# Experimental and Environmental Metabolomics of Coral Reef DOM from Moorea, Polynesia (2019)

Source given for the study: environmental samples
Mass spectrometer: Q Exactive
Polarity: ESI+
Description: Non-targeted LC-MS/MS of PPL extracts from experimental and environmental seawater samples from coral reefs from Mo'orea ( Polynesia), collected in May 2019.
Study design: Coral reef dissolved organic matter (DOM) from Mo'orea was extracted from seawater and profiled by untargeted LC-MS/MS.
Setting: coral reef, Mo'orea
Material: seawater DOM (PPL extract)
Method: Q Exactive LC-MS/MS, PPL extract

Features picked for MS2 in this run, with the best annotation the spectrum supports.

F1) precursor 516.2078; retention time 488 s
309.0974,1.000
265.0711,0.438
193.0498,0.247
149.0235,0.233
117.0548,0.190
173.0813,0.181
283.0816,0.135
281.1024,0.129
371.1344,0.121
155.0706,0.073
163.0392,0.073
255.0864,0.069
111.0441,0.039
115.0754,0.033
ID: Ion C23H34NO12+, likely [M+NH4]+ of C23H30O12; structure open.
Fragment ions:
m/z 371.1344 C17H23O9+ (C6H11NO3 lost)
m/z 309.0974 C15H17O7+
m/z 283.0816 C13H15O7+
m/z 281.1024 C14H17O6+
m/z 265.0711 C13H13O6+
m/z 255.0864 C12H15O6+
m/z 193.0498 C10H9O4+
m/z 173.0813 C8H13O4+
m/z 163.0392 C9H7O3+
m/z 155.0706 C8H11O3+
m/z 149.0235 C8H5O3+
m/z 117.0548 C5H9O3+

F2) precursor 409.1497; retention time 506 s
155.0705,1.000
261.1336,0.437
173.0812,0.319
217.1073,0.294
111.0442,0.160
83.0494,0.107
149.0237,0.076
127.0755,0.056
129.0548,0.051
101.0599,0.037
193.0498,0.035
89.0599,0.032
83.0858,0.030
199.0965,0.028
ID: The ion is C20H25O9+. Class: Carboxylic acids and derivatives.
Fragment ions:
m/z 261.1336 C12H21O6+ (C8H4O3 lost)
m/z 217.1073 C10H17O5+ (C10H8O4 lost)
m/z 173.0812 C8H13O4+
m/z 155.0705 C8H11O3+
m/z 149.0237 C8H5O3+
m/z 129.0548 C6H9O3+
m/z 127.0755 C7H11O2+
m/z 111.0442 C6H7O2+
m/z 83.0494 C5H7O+

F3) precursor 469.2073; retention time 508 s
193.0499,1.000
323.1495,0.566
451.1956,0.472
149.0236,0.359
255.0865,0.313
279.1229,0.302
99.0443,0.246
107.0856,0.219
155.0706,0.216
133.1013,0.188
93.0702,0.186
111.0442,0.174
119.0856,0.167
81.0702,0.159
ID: Best ion formula, uncertain: C23H33O10+.
Fragment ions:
m/z 451.1956 C23H31O9+ (H2O lost)
m/z 323.1495 C17H23O6+ (C6H10O4 lost)
m/z 279.1229 C15H19O5+ (C8H14O5 lost)
m/z 255.0865 C12H15O6+
m/z 193.0499 C10H9O4+
m/z 155.0706 C8H11O3+
m/z 149.0236 C8H5O3+
m/z 133.1013 C10H13+
m/z 119.0856 C9H11+
m/z 111.0442 C6H7O2+
m/z 107.0856 C8H11+
m/z 99.0443 C5H7O2+
m/z 93.0702 C7H9+
m/z 81.0702 C6H9+

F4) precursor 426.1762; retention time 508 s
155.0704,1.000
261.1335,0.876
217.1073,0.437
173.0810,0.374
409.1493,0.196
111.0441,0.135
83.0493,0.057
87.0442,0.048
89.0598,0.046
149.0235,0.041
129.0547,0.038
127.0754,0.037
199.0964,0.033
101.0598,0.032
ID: Ion C20H28NO9+, likely [M+NH4]+ of C20H24O9; structure open. Class: Carboxylic acids and derivatives.
Possible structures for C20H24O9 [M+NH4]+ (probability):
O=C1CCCCC(=O)OCCOC(=O)c2ccccc2C(=O)OCCOCCO1 42%
O=C1CCCCC(=O)OCCOC(=O)c2cccc(c2)C(=O)OCCOCCO1 12%
something else 46%
Fragment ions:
m/z 409.1493 C20H25O9+ (NH3 lost)
m/z 261.1335 C12H21O6+ (C8H7NO3 lost)
m/z 217.1073 C10H17O5+
m/z 173.0810 C8H13O4+
m/z 155.0704 C8H11O3+
m/z 149.0235 C8H5O3+
m/z 111.0441 C6H7O2+
m/z 89.0598 C4H9O2+
m/z 87.0442 C4H7O2+
m/z 83.0493 C5H7O+

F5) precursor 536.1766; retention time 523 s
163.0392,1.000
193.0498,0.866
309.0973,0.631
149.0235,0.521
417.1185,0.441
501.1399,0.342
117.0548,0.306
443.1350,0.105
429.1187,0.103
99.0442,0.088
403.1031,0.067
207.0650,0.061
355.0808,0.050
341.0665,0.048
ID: Ion C25H30NO12+, likely [M+NH4]+ of C25H26O12; structure open. Class: Carboxylic acids and derivatives.
Fragment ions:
m/z 501.1399 C25H25O11+ (H2O + NH3 lost)
m/z 443.1350 C23H23O9+ (C2H7NO3 lost)
m/z 429.1187 C22H21O9+ (C3H9NO3 lost)
m/z 417.1185 C21H21O9+ (C4H9NO3 lost)
m/z 403.1031 C20H19O9+ (C5H11NO3 lost)
m/z 355.0808 C19H15O7+ (C6H15NO5 lost)
m/z 341.0665 C18H13O7+ (C7H17NO5 lost)
m/z 309.0973 C15H17O7+
m/z 207.0650 C11H11O4+
m/z 193.0498 C10H9O4+
m/z 163.0392 C9H7O3+
m/z 149.0235 C8H5O3+
m/z 117.0548 C5H9O3+
m/z 99.0442 C5H7O2+

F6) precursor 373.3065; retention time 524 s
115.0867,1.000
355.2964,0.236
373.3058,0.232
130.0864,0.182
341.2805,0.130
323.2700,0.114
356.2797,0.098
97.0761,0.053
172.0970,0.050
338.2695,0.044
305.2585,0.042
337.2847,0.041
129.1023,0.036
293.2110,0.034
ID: Ion C20H41N2O4+, likely [M+H]+ of C20H40N2O4; structure open. Class: Carboxylic acids and derivatives.
Possible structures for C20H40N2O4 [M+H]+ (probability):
CCCCCCCCCCCCC(O)CC(=O)NC(CCCN)C(=O)O (in silico) 6%
something else 94%
Fragment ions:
m/z 373.3058 C20H41N2O4+ precursor
m/z 356.2797 C20H38NO4+ (NH3 lost)
m/z 355.2964 C20H39N2O3+ (H2O lost)
m/z 341.2805 C19H37N2O3+ (CH4O lost)
m/z 338.2695 C20H36NO3+ (H2O + NH3 lost)
m/z 337.2847 C20H37N2O2+ (2 H2O lost)
m/z 323.2700 C19H35N2O2+ (CH6O2 lost)
m/z 305.2585 C19H33N2O+ (CH8O3 lost)
m/z 172.0970 C8H14NO3+
m/z 130.0864 C6H12NO2+
m/z 115.0867 C5H11N2O+
m/z 97.0761 C5H9N2+

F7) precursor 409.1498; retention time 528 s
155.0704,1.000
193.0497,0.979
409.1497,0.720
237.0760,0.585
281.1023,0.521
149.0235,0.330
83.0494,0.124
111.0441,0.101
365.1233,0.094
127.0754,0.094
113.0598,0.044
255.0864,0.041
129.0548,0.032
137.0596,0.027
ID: The ion is C20H25O9+. Class: Carboxylic acids and derivatives.
Fragment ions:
m/z 409.1497 C20H25O9+ precursor
m/z 365.1233 C18H21O8+ (C2H4O lost)
m/z 281.1023 C14H17O6+ (C6H8O3 lost)
m/z 255.0864 C12H15O6+ (C8H10O3 lost)
m/z 237.0760 C12H13O5+ (C8H12O4 lost)
m/z 193.0497 C10H9O4+
m/z 155.0704 C8H11O3+
m/z 149.0235 C8H5O3+
m/z 127.0754 C7H11O2+
m/z 113.0598 C6H9O2+
m/z 111.0441 C6H7O2+
m/z 83.0494 C5H7O+

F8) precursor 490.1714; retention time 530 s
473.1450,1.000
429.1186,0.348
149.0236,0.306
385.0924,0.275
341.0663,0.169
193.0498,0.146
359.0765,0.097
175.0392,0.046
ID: Ion C24H28NO10+, likely [M+NH4]+ of C24H24O10; structure open. Class: Carboxylic acids and derivatives.
Possible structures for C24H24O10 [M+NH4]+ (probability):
O=C1OCCOCCOC(=O)c2ccc(cc2)C(=O)OCCOCCOC(=O)c2ccc1cc2 22%
O=C1OCCOCCOC(=O)c2cccc(c2)C(=O)OCCOCCOC(=O)c2cccc1c2 13%
O=C1OCCOCCOC(=O)c2ccccc2C(=O)OCCOCCOC(=O)c2ccccc21 5%
something else 60%
Fragment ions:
m/z 473.1450 C24H25O10+ (NH3 lost)
m/z 429.1186 C22H21O9+ (C2H7NO lost)
m/z 385.0924 C20H17O8+ (C4H11NO2 lost)
m/z 359.0765 C18H15O8+ (C6H13NO2 lost)
m/z 341.0663 C18H13O7+ (C6H15NO3 lost)
m/z 193.0498 C10H9O4+
m/z 175.0392 C10H7O3+
m/z 149.0236 C8H5O3+

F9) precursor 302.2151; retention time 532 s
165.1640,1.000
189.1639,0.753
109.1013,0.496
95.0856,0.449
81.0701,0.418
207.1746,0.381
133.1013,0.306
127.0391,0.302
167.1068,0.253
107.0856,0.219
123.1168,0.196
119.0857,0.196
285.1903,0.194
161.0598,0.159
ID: Best ion formula, uncertain: C16H32NO2S+.
Fragment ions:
m/z 207.1746 C14H23O+ (C2H9NOS lost)
m/z 189.1639 C14H21+ (C2H11NO2S lost)
m/z 167.1068 C10H15O2+ (C6H17NS lost)
m/z 165.1640 C12H21+ (C4H11NO2S lost)
m/z 133.1013 C10H13+ (C6H19NO2S lost)
m/z 123.1168 C9H15+ (C7H17NO2S lost)
m/z 119.0857 C9H11+ (C7H21NO2S lost)
m/z 109.1013 C8H13+ (C8H19NO2S lost)
m/z 107.0856 C8H11+ (C8H21NO2S lost)
m/z 95.0856 C7H11+
m/z 81.0701 C6H9+

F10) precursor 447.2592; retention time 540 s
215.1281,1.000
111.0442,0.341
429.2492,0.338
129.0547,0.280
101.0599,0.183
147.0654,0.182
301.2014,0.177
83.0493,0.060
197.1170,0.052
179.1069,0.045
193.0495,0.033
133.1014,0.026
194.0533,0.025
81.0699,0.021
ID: Ion C22H39O9+, likely [M+H]+ of C22H38O9; structure open. Class: Carboxylic acids and derivatives.
Fragment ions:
m/z 429.2492 C22H37O8+ (H2O lost)
m/z 301.2014 C16H29O5+ (C6H10O4 lost)
m/z 215.1281 C11H19O4+
m/z 197.1170 C11H17O3+
m/z 179.1069 C11H15O2+
m/z 147.0654 C6H11O4+
m/z 129.0547 C6H9O3+
m/z 111.0442 C6H7O2+
m/z 101.0599 C5H9O2+
m/z 83.0493 C5H7O+

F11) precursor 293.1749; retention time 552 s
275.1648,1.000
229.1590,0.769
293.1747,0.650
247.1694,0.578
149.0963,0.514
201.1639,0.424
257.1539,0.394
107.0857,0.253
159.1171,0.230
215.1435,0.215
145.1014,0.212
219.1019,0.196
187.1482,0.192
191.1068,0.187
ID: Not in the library, but it fragments like parthenolide (C=C1C(=O)OC2C1CCC(C)=CCCC1(C)OC21) offset by +44.0262 = +C2H4O. Likely C17H24O4, observed as [M+H]+. The link is tentative.
Fragment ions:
m/z 293.1747 C17H25O4+ precursor
m/z 275.1648 C17H23O3+ (H2O lost)
m/z 257.1539 C17H21O2+ (2 H2O lost)
m/z 247.1694 C16H23O2+ (CH2O2 lost)
m/z 229.1590 C16H21O+ (CH2O2 + H2O lost)
m/z 219.1019 C13H15O3+ (C4H10O lost)
m/z 215.1435 C15H19O+ (C2H6O3 lost)
m/z 191.1068 C12H15O2+ (C5H10O2 lost)
m/z 187.1482 C14H19+ (C3H6O4 lost)
m/z 159.1171 C12H15+ (C5H10O4 lost)
m/z 149.0963 C10H13O+ (C7H12O3 lost)
m/z 145.1014 C11H13+ (C6H12O4 lost)
m/z 107.0857 C8H11+ (C9H14O4 lost)

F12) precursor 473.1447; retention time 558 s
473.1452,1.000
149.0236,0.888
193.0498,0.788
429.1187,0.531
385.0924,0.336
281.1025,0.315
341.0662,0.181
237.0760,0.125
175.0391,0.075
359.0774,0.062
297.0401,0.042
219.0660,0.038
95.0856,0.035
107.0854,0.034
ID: The ion is C24H25O10+. Class: Carboxylic acids and derivatives.
Fragment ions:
m/z 473.1452 C24H25O10+ precursor
m/z 429.1187 C22H21O9+ (C2H4O lost)
m/z 385.0924 C20H17O8+ (C4H8O2 lost)
m/z 359.0774 C18H15O8+ (C6H10O2 lost)
m/z 341.0662 C18H13O7+ (C6H12O3 lost)
m/z 297.0401 C16H9O6+ (C8H16O4 lost)
m/z 281.1025 C14H17O6+ (C10H8O4 lost)
m/z 237.0760 C12H13O5+
m/z 219.0660 C12H11O4+
m/z 193.0498 C10H9O4+
m/z 175.0391 C10H7O3+
m/z 149.0236 C8H5O3+

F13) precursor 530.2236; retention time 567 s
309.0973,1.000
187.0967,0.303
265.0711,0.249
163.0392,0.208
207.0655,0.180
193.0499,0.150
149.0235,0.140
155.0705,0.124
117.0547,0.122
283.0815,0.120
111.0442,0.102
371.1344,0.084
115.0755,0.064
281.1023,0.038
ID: Ion C24H36NO12+, likely [M+NH4]+ of C24H32O12; structure open.
Fragment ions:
m/z 371.1344 C17H23O9+ (C7H13NO3 lost)
m/z 309.0973 C15H17O7+
m/z 283.0815 C13H15O7+
m/z 265.0711 C13H13O6+
m/z 207.0655 C11H11O4+
m/z 193.0499 C10H9O4+
m/z 187.0967 C9H15O4+
m/z 163.0392 C9H7O3+
m/z 155.0705 C8H11O3+
m/z 149.0235 C8H5O3+
m/z 117.0547 C5H9O3+
m/z 115.0755 C6H11O2+
m/z 111.0442 C6H7O2+

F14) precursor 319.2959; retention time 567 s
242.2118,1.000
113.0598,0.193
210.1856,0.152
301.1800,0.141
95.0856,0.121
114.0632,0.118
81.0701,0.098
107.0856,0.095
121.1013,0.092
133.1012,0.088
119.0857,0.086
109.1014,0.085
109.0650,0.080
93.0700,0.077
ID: The ion is C17H39N2O3+. This ion alone may not settle the call.
Fragment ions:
m/z 242.2118 C14H28NO2+ (C3H11NO lost)
m/z 133.1012 C10H13+ (C7H26N2O3 lost)
m/z 121.1013 C9H13+ (C8H26N2O3 lost)
m/z 119.0857 C9H11+
m/z 113.0598 C6H9O2+
m/z 109.1014 C8H13+
m/z 109.0650 C7H9O+
m/z 107.0856 C8H11+
m/z 95.0856 C7H11+
m/z 93.0700 C7H9+
m/z 81.0701 C6H9+

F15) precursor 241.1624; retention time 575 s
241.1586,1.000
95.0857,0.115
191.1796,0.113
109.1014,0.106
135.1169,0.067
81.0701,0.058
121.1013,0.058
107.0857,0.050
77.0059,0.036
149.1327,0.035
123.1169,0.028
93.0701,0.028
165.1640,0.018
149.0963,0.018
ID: No annotation.

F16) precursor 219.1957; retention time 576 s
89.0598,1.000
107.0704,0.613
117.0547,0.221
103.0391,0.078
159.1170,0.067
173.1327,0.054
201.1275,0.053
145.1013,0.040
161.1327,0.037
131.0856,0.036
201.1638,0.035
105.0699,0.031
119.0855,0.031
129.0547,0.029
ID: Ion C12H27O3+, likely [M+H]+ of C12H26O3; structure open.
Fragment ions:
m/z 107.0704 C4H11O3+ (C8H16 lost)

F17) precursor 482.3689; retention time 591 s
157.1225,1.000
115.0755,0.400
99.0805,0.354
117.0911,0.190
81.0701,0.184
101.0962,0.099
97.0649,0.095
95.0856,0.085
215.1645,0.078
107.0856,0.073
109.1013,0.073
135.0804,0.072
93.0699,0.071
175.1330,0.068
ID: Ion C24H52NO8+, likely [M+NH4]+ of C24H48O8; structure open.
Fragment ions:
m/z 215.1645 C12H23O3+
m/z 175.1330 C9H19O3+
m/z 157.1225 C9H17O2+
m/z 135.0804 C9H11O+
m/z 117.0911 C6H13O2+
m/z 115.0755 C6H11O2+
m/z 109.1013 C8H13+
m/z 107.0856 C8H11+
m/z 101.0962 C6H13O+
m/z 99.0805 C6H11O+
m/z 97.0649 C6H9O+
m/z 95.0856 C7H11+
m/z 93.0699 C7H9+
m/z 81.0701 C6H9+

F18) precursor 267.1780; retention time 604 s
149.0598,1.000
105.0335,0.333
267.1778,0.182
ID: No confident match or formula.

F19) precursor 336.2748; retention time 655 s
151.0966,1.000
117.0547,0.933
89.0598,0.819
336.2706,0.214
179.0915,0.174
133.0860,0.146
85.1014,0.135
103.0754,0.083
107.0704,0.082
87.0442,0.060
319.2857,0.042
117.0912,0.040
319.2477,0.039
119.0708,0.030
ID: Ion C17H38NO5+, likely [M+NH4]+ of C17H34O5; structure open.
Possible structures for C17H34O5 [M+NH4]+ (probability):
methyl 2-[2-(2-decoxyethoxy)ethoxy]acetate, CCCCCCCCCCOCCOCCOCC(=O)OC 22%
something else 78%
Fragment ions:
m/z 179.0915 C7H15O5+ (C10H23N lost)
m/z 151.0966 C6H15O4+ (C11H23NO lost)
m/z 117.0547 C5H9O3+
m/z 107.0704 C4H11O3+
m/z 103.0754 C5H11O2+
m/z 87.0442 C4H7O2+
m/z 85.1014 C6H13+

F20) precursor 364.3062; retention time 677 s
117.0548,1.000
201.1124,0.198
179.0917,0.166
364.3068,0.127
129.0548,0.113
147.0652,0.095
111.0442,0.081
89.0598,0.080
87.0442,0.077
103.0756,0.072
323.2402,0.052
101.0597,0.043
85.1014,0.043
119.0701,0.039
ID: Ion C19H42NO5+, likely [M+NH4]+ of C19H38O5; structure open.
Possible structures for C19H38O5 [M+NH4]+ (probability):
methyl 2-[2-(2-dodecoxyethoxy)ethoxy]acetate, CCCCCCCCCCCCOCCOCCOCC(=O)OC 29%
dodecyl 2-[2-(2-methoxyethoxy)ethoxy]acetate, CCCCCCCCCCCCOC(=O)COCCOCCOC 9%
something else 62%
Fragment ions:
m/z 364.3068 C19H42NO5+ precursor
m/z 179.0917 C7H15O5+ (C12H27N lost)
m/z 147.0652 C6H11O4+
m/z 129.0548 C6H9O3+
m/z 117.0548 C5H9O3+
m/z 111.0442 C6H7O2+
m/z 103.0756 C5H11O2+
m/z 101.0597 C5H9O2+
m/z 87.0442 C4H7O2+
m/z 85.1014 C6H13+

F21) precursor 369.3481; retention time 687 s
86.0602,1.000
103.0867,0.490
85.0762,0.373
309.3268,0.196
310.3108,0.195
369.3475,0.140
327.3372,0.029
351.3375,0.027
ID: The ion is C22H45N2O2+.
Fragment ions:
m/z 369.3475 C22H45N2O2+ precursor
m/z 310.3108 C20H40NO+ (C2H5NO lost)
m/z 309.3268 C20H41N2+ (C2H4O2 lost)
m/z 103.0867 C4H11N2O+
m/z 86.0602 C4H8NO+
m/z 85.0762 C4H9N2+

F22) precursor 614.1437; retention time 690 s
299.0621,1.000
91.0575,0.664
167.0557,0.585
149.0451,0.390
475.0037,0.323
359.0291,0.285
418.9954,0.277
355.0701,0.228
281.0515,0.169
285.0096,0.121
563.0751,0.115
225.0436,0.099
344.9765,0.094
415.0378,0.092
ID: Unassigned.

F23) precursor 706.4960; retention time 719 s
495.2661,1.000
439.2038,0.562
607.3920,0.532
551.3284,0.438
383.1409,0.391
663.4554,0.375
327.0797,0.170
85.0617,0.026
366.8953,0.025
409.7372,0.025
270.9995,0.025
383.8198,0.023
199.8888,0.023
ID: Unknown.

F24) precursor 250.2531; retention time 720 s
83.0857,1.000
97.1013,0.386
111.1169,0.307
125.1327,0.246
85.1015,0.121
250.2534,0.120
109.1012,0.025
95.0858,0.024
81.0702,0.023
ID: The ion is C17H32N+.
Fragment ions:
m/z 250.2534 C17H32N+ precursor
m/z 125.1327 C9H17+ (C8H15N lost)
m/z 111.1169 C8H15+ (C9H17N lost)
m/z 97.1013 C7H13+ (C10H19N lost)
m/z 85.1015 C6H13+ (C11H19N lost)
m/z 83.0857 C6H11+ (C11H21N lost)

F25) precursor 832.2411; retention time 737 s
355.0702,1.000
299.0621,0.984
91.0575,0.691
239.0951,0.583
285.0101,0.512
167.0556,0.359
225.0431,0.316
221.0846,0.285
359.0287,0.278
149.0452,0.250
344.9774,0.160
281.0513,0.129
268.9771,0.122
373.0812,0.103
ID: No confident match or formula.

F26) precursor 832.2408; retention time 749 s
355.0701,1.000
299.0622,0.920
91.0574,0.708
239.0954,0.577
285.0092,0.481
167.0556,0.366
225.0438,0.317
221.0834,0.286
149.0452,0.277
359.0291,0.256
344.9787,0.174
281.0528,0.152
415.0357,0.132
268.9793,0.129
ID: No annotation.

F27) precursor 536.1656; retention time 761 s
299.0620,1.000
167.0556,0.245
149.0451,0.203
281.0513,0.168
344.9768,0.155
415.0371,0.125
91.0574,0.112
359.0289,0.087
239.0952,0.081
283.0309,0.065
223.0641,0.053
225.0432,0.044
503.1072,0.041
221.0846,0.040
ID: No annotation.

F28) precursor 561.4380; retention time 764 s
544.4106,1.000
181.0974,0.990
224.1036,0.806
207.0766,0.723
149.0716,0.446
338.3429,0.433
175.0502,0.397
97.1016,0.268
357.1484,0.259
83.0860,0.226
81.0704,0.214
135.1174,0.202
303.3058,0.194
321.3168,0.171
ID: Best ion formula, uncertain: C32H57N4O4+.
Fragment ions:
m/z 544.4106 C32H54N3O4+ (NH3 lost)
m/z 338.3429 C22H44NO+
m/z 303.3058 C22H39+
m/z 224.1036 C10H14N3O3+
m/z 207.0766 C10H11N2O3+
m/z 181.0974 C9H13N2O2+
m/z 175.0502 C9H7N2O2+
m/z 149.0716 C8H9N2O+
m/z 135.1174 C10H15+
m/z 97.1016 C7H13+
m/z 83.0860 C6H11+
m/z 81.0704 C6H9+
